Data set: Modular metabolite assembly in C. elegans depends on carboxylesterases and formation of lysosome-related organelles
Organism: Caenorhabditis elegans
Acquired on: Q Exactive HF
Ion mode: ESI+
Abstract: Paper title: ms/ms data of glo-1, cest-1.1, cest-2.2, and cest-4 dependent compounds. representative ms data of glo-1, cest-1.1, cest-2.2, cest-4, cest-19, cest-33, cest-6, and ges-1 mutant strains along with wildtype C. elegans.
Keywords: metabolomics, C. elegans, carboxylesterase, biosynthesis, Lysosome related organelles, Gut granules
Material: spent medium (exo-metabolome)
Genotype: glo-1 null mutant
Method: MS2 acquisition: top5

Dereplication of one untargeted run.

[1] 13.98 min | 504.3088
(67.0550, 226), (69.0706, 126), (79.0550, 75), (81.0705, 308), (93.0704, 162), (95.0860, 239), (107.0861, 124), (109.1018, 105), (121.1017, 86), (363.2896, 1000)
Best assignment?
Level 3: LPE 20:3 | C25H46NO7P | [M+H]+.
Peaks:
m/z 67.0550 C5H7+
m/z 69.0706 C5H9+
m/z 79.0550 C6H7+
m/z 81.0705 C6H9+
m/z 93.0704 C7H9+
m/z 95.0860 C7H11+
m/z 107.0861 C8H11+
m/z 109.1018 C8H13+
m/z 121.1017 C9H13+

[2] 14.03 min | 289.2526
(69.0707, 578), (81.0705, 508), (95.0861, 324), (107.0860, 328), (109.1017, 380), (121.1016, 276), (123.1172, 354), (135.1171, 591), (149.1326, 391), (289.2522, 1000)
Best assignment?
Ion formula C20H33O+; adduct and structure open. Confidence 1.00.
Peaks:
m/z 69.0707 C5H9+
m/z 81.0705 C6H9+
m/z 95.0861 C7H11+
m/z 107.0860 C8H11+
m/z 109.1017 C8H13+
m/z 121.1016 C9H13+
m/z 123.1172 C9H15+
m/z 135.1171 C10H15+
m/z 149.1326 C11H17+
m/z 289.2522 precursor

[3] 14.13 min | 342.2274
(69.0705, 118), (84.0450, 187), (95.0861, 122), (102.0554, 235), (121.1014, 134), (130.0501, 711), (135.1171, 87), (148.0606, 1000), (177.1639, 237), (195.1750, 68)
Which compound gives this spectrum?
Ion formula C18H32NO5+; adduct and structure open. Confidence 1.00.
Peaks:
m/z 69.0705 C5H9+
m/z 84.0450 C4H6NO+
m/z 95.0861 C7H11+
m/z 102.0554 C4H8NO2+
m/z 121.1014 C9H13+
m/z 130.0501 C5H8NO3+
m/z 135.1171 C10H15+
m/z 148.0606 C5H10NO4+
m/z 177.1639 C13H21+
m/z 195.1750 C13H23O+

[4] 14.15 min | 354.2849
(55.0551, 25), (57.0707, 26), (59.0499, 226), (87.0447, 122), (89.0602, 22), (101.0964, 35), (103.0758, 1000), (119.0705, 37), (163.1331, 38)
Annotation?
Ion C17H40NO6+, likely [M+NH4]+ of C17H36O6; structure open. Class: Organooxygen compounds. Confidence 0.95.
Peaks:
m/z 59.0499 C3H7O+
m/z 87.0447 C4H7O2+
m/z 103.0758 C5H11O2+
Candidates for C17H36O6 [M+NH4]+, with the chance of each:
CCCCOCCOCCOCOCCOCCOCCCC 42%
something else 58%

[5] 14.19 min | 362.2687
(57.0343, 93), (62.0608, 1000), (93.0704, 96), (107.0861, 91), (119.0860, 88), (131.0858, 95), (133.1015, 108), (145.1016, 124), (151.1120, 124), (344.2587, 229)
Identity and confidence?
Ion formula C22H36NO3+; adduct and structure open. Confidence 1.00.
Peaks:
m/z 57.0343 C3H5O+
m/z 62.0608 C2H8NO+
m/z 93.0704 C7H9+
m/z 107.0861 C8H11+
m/z 119.0860 C9H11+
m/z 131.0858 C10H11+
m/z 133.1015 C10H13+
m/z 145.1016 C11H13+
m/z 151.1120 C10H15O+

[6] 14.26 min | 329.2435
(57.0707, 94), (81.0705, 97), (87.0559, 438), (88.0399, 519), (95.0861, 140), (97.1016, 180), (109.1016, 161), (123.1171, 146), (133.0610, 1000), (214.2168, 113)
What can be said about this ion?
Ion C17H33N2O4+, likely [M+H]+ of C17H32N2O4; structure open. Class: Carboxylic acids and derivatives. Confidence 0.99.
Peaks:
m/z 57.0707 C4H9+
m/z 81.0705 C6H9+
m/z 87.0559 C3H7N2O+
m/z 88.0399 C3H6NO2+
m/z 95.0861 C7H11+
m/z 97.1016 C7H13+
m/z 109.1016 C8H13+
m/z 123.1171 C9H15+
m/z 133.0610 C4H9N2O3+
m/z 214.2168 C13H28NO+

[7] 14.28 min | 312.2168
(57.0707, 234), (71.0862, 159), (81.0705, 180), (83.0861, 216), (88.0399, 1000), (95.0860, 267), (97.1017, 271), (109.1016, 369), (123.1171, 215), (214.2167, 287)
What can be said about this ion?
Ion formula C17H30NO4+; adduct and structure open. Class: Carboxylic acids and derivatives. Confidence 1.00.
Peaks:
m/z 57.0707 C4H9+
m/z 71.0862 C5H11+
m/z 81.0705 C6H9+
m/z 83.0861 C6H11+
m/z 88.0399 C3H6NO2+
m/z 95.0860 C7H11+
m/z 97.1017 C7H13+
m/z 109.1016 C8H13+
m/z 123.1171 C9H15+
m/z 214.2167 C13H28NO+ loss of C4H2O3

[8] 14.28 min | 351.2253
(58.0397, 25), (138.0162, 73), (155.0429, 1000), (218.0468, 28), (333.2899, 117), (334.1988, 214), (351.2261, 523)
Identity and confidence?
Ion C17H32N2NaO4+, likely [M+Na]+ of C17H32N2O4; structure open. Class: Carboxylic acids and derivatives. Confidence 0.99.
Peaks:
m/z 138.0162 C4H5NNaO3+
m/z 155.0429 C4H8N2NaO3+
m/z 351.2261 precursor

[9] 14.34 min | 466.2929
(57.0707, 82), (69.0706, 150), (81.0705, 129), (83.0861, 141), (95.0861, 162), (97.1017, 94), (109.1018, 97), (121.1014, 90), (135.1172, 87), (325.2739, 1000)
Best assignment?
LPE 17:1, C22H44NO7P, [M+H]+; lysophosphatidylethanolamine by its class-specific fragments.
Peaks:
m/z 57.0707 C4H9+
m/z 69.0706 C5H9+
m/z 81.0705 C6H9+
m/z 83.0861 C6H11+
m/z 95.0861 C7H11+
m/z 97.1017 C7H13+
m/z 109.1018 C8H13+
m/z 121.1014 C9H13+
m/z 135.1172 C10H15+

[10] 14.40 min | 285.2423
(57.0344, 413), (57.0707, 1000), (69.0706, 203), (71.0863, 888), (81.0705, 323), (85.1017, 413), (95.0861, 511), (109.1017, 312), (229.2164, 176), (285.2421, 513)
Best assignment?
Ion formula C17H33O3+; adduct and structure open. Class: Glycerolipids. Confidence 1.00.
Peaks:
m/z 57.0344 C3H5O+
m/z 57.0707 C4H9+
m/z 69.0706 C5H9+
m/z 71.0863 C5H11+
m/z 81.0705 C6H9+
m/z 85.1017 C6H13+
m/z 95.0861 C7H11+
m/z 109.1017 C8H13+
m/z 229.2164 C14H29O2+ loss of C3H4O
m/z 285.2421 precursor

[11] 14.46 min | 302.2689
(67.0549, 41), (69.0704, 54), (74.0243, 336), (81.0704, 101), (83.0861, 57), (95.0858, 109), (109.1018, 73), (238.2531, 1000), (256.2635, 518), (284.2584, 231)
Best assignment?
Ion C17H36NO3+, likely [M+H]+ of C17H35NO3; structure open. Class: Carboxylic acids and derivatives. Confidence 0.99.
Peaks:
m/z 67.0549 C5H7+
m/z 69.0704 C5H9+
m/z 74.0243 C2H4NO2+
m/z 81.0704 C6H9+
m/z 83.0861 C6H11+
m/z 95.0858 C7H11+
m/z 109.1018 C8H13+
m/z 238.2531 C16H32N+ loss of CH2O2 + H2O
Candidates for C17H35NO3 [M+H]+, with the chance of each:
CCCCCCCCCCCCCCC(O)C(N)C(=O)O (in silico) 13%
CC(C)CCCCCCCCCCCC(O)C(N)C(=O)O (in silico) 5%
something else 82%

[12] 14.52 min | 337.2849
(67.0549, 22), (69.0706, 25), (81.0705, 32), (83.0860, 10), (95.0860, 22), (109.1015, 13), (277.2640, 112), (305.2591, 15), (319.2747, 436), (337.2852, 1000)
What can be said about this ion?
Ion formula C20H37N2O2+; adduct and structure open. Confidence 0.99.
Peaks:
m/z 67.0549 C5H7+
m/z 69.0706 C5H9+
m/z 81.0705 C6H9+
m/z 95.0860 C7H11+
m/z 319.2747 C20H35N2O+ loss of H2O
m/z 337.2852 precursor

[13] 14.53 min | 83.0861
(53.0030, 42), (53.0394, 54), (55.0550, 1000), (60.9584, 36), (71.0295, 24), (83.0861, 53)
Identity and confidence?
Unknown.

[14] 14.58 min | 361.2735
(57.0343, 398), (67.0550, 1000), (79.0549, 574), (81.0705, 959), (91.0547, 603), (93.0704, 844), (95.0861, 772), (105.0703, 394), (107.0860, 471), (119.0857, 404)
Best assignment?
Ion formula C23H37O3+; adduct and structure open. Confidence 1.00.
Peaks:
m/z 57.0343 C3H5O+
m/z 67.0550 C5H7+
m/z 79.0549 C6H7+
m/z 81.0705 C6H9+
m/z 91.0547 C7H7+
m/z 93.0704 C7H9+
m/z 95.0861 C7H11+
m/z 105.0703 C8H9+
m/z 107.0860 C8H11+
m/z 119.0857 C9H11+

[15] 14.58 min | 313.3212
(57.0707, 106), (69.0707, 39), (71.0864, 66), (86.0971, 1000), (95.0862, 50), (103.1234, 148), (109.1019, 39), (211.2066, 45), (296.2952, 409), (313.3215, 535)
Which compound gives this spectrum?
Ion C19H41N2O+, likely [M+H]+ of C19H40N2O; structure open. Confidence 0.98.
Peaks:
m/z 57.0707 C4H9+
m/z 71.0864 C5H11+
m/z 86.0971 C5H12N+
m/z 95.0862 C7H11+
m/z 103.1234 C5H15N2+
m/z 211.2066 C14H27O+
m/z 296.2952 C19H38NO+ loss of NH3
m/z 313.3215 precursor

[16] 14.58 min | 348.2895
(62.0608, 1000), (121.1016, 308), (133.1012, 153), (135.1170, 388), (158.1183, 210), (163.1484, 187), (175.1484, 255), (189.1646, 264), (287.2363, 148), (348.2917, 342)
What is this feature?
Level 3: NAE 20:4 | C22H37NO2 | [M+H]+.
Peaks:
m/z 62.0608 C2H8NO+
m/z 121.1016 C9H13+
m/z 133.1012 C10H13+
m/z 135.1170 C10H15+
m/z 158.1183 C8H16NO2+
m/z 163.1484 C12H19+
m/z 175.1484 C13H19+
m/z 189.1646 C14H21+
m/z 348.2917 precursor

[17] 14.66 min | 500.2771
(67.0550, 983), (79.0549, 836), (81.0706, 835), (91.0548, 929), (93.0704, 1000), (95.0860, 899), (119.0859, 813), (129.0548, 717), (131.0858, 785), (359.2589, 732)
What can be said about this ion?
LPE 20:5, C25H42NO7P, [M+H]+; lysophosphatidylethanolamine by its class-specific fragments. Double-bond position and branching are not determined.
Peaks:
m/z 67.0550 C5H7+
m/z 79.0549 C6H7+
m/z 81.0706 C6H9+
m/z 91.0548 C7H7+
m/z 93.0704 C7H9+
m/z 95.0860 C7H11+
m/z 119.0859 C9H11+
m/z 129.0548 C6H9O3+
m/z 131.0858 C10H11+
m/z 359.2589 C23H35O3+

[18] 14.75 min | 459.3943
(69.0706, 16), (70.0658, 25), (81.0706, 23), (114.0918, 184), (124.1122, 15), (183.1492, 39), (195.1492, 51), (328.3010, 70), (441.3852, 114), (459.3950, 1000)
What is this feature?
Tentative composition C29H51N2O2+. Confidence 0.90.
Peaks:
m/z 69.0706 C5H9+
m/z 70.0658 C4H8N+
m/z 81.0706 C6H9+
m/z 114.0918 C6H12NO+
m/z 124.1122 C8H14N+
m/z 183.1492 C10H19N2O+
m/z 195.1492 C11H19N2O+
m/z 328.3010 C23H38N+
m/z 441.3852 C29H49N2O+ loss of H2O
m/z 459.3950 precursor
Candidates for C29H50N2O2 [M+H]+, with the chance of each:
Pachystermine B, CC(C)C1CN(C2CCC3(C)C(CCC4C3CCC3(C)C4CCC3C(C)N(C)C)C2O)C1=O 17%
something else 83%

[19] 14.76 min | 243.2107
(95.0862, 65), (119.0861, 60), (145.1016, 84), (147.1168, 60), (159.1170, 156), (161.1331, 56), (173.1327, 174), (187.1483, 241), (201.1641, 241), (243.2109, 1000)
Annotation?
Ion formula C18H27+; adduct and structure open. Confidence 1.00.
Peaks:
m/z 95.0862 C7H11+
m/z 119.0861 C9H11+
m/z 145.1016 C11H13+ loss of C7H14
m/z 147.1168 C11H15+ loss of C7H12
m/z 159.1170 C12H15+ loss of C6H12
m/z 161.1331 C12H17+ loss of C6H10
m/z 173.1327 C13H17+ loss of C5H10
m/z 187.1483 C14H19+ loss of C4H8
m/z 201.1641 C15H21+ loss of C3H6
m/z 243.2109 precursor
Candidates, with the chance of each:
CC(=CCO)C1=CC2=C(CCCC1)CCCC2(C)C as [M+H-H2O]+ 6%
CC1=CCC2(O)C(C)(C)C3CC1C2(C)CC3=C(C)C as [M+H-H2O]+ 4%
C=C1C=C2CCC3CCCC2(C3C)C2C1C2(C)C as [M+H]+ 3%
something else 87%

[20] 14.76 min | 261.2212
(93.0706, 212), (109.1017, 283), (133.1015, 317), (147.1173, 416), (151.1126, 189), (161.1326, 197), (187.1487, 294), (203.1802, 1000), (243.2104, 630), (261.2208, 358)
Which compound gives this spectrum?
Ion formula C18H29O+; adduct and structure open. Confidence 1.00.
Peaks:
m/z 93.0706 C7H9+
m/z 109.1017 C8H13+
m/z 133.1015 C10H13+
m/z 147.1173 C11H15+
m/z 151.1126 C10H15O+
m/z 161.1326 C12H17+
m/z 187.1487 C14H19+ loss of C4H10O
m/z 203.1802 C15H23+ loss of C3H6O
m/z 261.2208 precursor

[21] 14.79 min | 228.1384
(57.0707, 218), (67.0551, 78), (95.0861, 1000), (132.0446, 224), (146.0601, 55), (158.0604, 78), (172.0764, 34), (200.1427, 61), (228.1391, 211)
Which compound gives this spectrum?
Ion formula C15H18NO+; adduct and structure open. Confidence 0.99.
Peaks:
m/z 57.0707 C4H9+
m/z 67.0551 C5H7+
m/z 95.0861 C7H11+
m/z 132.0446 C8H6NO+ loss of C7H12
m/z 146.0601 C9H8NO+ loss of C6H10
m/z 158.0604 C10H8NO+ loss of C5H10
m/z 228.1391 precursor

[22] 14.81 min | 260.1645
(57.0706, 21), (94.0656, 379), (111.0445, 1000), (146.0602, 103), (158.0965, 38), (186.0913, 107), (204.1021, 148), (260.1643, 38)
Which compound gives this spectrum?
Ion C16H22NO2+, likely [M+H]+ of C16H21NO2; structure open. Confidence 0.88.
Peaks:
m/z 94.0656 C6H8N+
m/z 111.0445 C6H7O2+
m/z 146.0602 C9H8NO+
m/z 186.0913 C12H12NO+ loss of C4H10O
m/z 204.1021 C12H14NO2+ loss of C4H8
m/z 260.1643 precursor

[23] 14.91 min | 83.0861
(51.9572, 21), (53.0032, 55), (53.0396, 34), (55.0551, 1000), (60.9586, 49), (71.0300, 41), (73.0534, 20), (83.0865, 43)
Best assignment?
Unassigned.

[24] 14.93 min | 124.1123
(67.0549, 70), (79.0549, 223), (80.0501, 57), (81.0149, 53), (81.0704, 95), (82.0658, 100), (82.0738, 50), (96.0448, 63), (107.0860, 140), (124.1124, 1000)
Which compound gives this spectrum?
Ion formula C8H14N+; adduct and structure open. Confidence 0.95.
Peaks:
m/z 67.0549 C5H7+ loss of C3H7N
m/z 79.0549 C6H7+ loss of C2H7N
m/z 80.0501 C5H6N+ loss of C3H8
m/z 81.0704 C6H9+ loss of C2H5N
m/z 82.0658 C5H8N+ loss of C3H6
m/z 107.0860 C8H11+ loss of NH3
m/z 124.1124 precursor

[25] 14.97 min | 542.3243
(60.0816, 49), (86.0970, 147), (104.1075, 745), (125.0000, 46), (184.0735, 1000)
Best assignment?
Level 3: LPC 20:5 | C28H48NO7P | [M+H]+. Double-bond position and branching are not determined.
Peaks:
m/z 60.0816 C3H10N+
m/z 86.0970 C5H12N+
m/z 104.1075 C5H14NO+
m/z 125.0000 C2H6O4P+
m/z 184.0735 C5H15NO4P+

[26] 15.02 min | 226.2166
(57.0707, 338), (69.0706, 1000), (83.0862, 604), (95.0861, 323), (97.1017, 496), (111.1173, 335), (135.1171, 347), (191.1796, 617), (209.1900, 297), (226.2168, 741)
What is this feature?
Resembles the [M+H]+ spectrum of FA 18:1 amide (m/z 282.2791); the precursor differs by -C4H8. Likely C14H27NO, observed as [M+H]+. Most simply C4H8 fewer (shorter chain), position undetermined.
Peaks:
m/z 57.0707 C4H9+
m/z 69.0706 C5H9+
m/z 83.0862 C6H11+
m/z 95.0861 C7H11+
m/z 97.1017 C7H13+
m/z 111.1173 C8H15+
m/z 191.1796 C14H23+ loss of H2O + NH3
m/z 209.1900 C14H25O+ loss of NH3
m/z 226.2168 precursor

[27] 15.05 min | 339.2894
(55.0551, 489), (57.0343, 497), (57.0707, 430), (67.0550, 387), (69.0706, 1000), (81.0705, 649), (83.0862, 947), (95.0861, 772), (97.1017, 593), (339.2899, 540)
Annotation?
Ion formula C21H39O3+; adduct and structure open. Confidence 1.00.
Peaks:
m/z 55.0551 C4H7+
m/z 57.0343 C3H5O+
m/z 57.0707 C4H9+
m/z 67.0550 C5H7+
m/z 69.0706 C5H9+
m/z 81.0705 C6H9+
m/z 83.0862 C6H11+
m/z 95.0861 C7H11+
m/z 97.1017 C7H13+
m/z 339.2899 precursor

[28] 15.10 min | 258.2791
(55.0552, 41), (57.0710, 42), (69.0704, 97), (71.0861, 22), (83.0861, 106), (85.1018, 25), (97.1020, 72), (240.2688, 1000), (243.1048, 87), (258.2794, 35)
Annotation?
Ion C16H36NO+, likely [M+H]+ of C16H35NO; structure open. Confidence 0.97.
Peaks:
m/z 55.0552 C4H7+
m/z 57.0710 C4H9+
m/z 69.0704 C5H9+
m/z 83.0861 C6H11+
m/z 97.1020 C7H13+
m/z 240.2688 C16H34N+ loss of H2O
m/z 258.2794 precursor
Candidates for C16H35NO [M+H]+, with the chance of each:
1-aminohexadecan-2-ol, CCCCCCCCCCCCCCC(O)CN 22%
CCCCCCCCCCCCC(O)CCCN (in silico) 3%
something else 75%

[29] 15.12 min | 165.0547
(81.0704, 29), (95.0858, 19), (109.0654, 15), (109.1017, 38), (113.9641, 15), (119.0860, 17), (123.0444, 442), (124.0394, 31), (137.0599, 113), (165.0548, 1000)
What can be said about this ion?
Ion formula C9H9O3+; adduct and structure open. Confidence 1.00.
Peaks:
m/z 81.0704 C6H9+ loss of C3O3
m/z 123.0444 C7H7O2+ loss of C2H2O
m/z 137.0599 C8H9O2+ loss of CO
m/z 165.0548 precursor

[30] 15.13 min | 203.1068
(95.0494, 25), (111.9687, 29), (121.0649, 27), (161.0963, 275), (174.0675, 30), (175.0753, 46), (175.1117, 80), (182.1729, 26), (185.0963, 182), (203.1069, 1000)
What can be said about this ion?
Ion formula C13H15O2+; adduct and structure open. Confidence 0.97.
Peaks:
m/z 95.0494 C6H7O+
m/z 121.0649 C8H9O+ loss of C5H6O
m/z 161.0963 C11H13O+ loss of C2H2O
m/z 174.0675 C11H10O2+•
m/z 175.0753 C11H11O2+ loss of C2H4
m/z 175.1117 C12H15O+ loss of CO
m/z 185.0963 C13H13O+ loss of H2O
m/z 203.1069 precursor
